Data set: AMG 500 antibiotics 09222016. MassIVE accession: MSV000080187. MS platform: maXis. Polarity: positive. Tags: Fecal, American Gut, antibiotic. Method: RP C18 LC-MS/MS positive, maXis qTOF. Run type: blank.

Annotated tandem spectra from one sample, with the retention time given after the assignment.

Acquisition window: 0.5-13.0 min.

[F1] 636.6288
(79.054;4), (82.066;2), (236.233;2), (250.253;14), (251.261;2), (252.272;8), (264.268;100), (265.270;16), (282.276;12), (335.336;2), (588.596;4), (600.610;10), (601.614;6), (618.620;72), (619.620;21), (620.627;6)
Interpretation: Likely formula C41H81NO3 ([M+H]+, ion C41H82NO3+). Class: Sphingolipids. Estimated probability 0.98. Retention time: 9.0 min.
Peak assignments: m/z 250.253 C17H32N+; m/z 264.268 C18H34N+; m/z 600.610 C41H78NO+ loss of 2 H2O; m/z 618.620 C41H80NO2+ loss of H2O

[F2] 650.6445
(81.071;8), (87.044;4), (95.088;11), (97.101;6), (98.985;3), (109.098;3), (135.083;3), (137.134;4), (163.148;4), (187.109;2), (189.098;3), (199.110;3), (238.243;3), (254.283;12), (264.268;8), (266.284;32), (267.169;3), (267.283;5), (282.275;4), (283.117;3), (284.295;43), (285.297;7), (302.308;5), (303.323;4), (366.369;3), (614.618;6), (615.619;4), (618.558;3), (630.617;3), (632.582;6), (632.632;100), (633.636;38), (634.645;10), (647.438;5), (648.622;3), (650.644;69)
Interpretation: Likely formula C42H83NO3 ([M+H]+, ion C42H84NO3+). Estimated probability 0.96. Retention time: 8.7 min.
Peak assignments: m/z 81.071 C6H9+; m/z 97.101 C7H13+; m/z 254.283 C17H36N+; m/z 264.268 C18H34N+; m/z 266.284 C18H36N+; m/z 284.295 C18H38NO+; m/z 632.632 C42H82NO2+ loss of H2O; m/z 650.644 precursor

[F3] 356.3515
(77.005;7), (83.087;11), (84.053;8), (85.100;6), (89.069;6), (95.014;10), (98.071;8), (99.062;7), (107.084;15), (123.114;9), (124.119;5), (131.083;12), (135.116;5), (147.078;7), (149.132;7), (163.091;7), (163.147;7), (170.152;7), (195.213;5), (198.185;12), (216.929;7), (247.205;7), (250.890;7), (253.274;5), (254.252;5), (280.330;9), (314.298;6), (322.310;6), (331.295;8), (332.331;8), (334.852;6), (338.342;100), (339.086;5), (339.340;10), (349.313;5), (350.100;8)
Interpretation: The ion is C22H46NO2+. Estimated probability 0.99. Retention time: 5.8 min.
Peak assignments: m/z 85.100 C6H13+; m/z 135.116 C10H15+; m/z 149.132 C11H17+; m/z 163.147 C12H19+ loss of C10H27NO2; m/z 198.185 C12H24NO+ loss of C10H22O; m/z 322.310 C21H40NO+ loss of CH6O; m/z 338.342 C22H44NO+ loss of H2O

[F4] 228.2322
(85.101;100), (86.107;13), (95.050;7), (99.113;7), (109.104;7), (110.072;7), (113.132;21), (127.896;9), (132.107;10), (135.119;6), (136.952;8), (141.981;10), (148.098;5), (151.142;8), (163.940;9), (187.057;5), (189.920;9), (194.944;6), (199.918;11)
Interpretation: The ion is C14H30NO+. Estimated probability 0.95. Retention time: 5.4 min.
Peak assignments: m/z 85.101 C6H13+ loss of C8H17NO; m/z 113.132 C8H17+ loss of C6H13NO

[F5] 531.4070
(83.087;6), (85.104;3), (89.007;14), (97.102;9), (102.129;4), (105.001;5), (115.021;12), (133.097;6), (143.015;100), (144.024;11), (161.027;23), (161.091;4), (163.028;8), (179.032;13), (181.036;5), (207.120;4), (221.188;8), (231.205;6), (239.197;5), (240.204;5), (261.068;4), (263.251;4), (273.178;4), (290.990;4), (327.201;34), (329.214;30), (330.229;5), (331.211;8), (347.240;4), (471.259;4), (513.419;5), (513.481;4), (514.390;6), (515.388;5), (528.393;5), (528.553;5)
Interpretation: The ion is C30H59O5S+. Estimated probability 0.90. Retention time: 7.7 min.
Possible structures for C30H58O5S [M+H]+ (probability): Didodecyl 3,3'-sulphinylbispropionate, CCCCCCCCCCCCOC(=O)CC[S+]([O-])CCC(=O)OCCCCCCCCCCCC (18%); CCCCCCCCCCCCOC(=O)CCSCCC(=O)OCCCCCCC(O)CCCCC (16%); something else (66%)
Peak assignments: m/z 97.102 C7H13+; m/z 105.001 C3H5O2S+; m/z 115.021 C5H7OS+; m/z 143.015 C6H7O2S+; m/z 161.027 C6H9O3S+; m/z 329.214 C18H33O3S+

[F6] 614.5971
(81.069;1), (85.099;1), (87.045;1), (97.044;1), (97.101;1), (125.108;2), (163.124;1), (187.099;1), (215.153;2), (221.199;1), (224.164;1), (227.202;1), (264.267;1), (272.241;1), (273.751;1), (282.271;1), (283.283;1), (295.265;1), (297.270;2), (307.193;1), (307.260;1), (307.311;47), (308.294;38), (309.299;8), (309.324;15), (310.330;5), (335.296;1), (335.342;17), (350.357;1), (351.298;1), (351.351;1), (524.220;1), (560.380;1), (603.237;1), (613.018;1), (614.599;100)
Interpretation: The ion is C40H76N3O+. Estimated probability 0.98. Retention time: 9.2 min.
Peak assignments: m/z 307.311 C20H39N2+; m/z 308.294 C20H38NO+; m/z 309.324 C20H41N2+; m/z 335.342 C22H43N2+; m/z 614.599 precursor

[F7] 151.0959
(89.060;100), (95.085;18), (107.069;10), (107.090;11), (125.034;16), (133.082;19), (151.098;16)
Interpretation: The ion is C6H15O4+. May be an in-source fragment. Estimated probability 0.91. Retention time: 3.3 min.
Peak assignments: m/z 89.060 C4H9O2+ loss of C2H6O2; m/z 107.069 C4H11O3+ loss of C2H4O
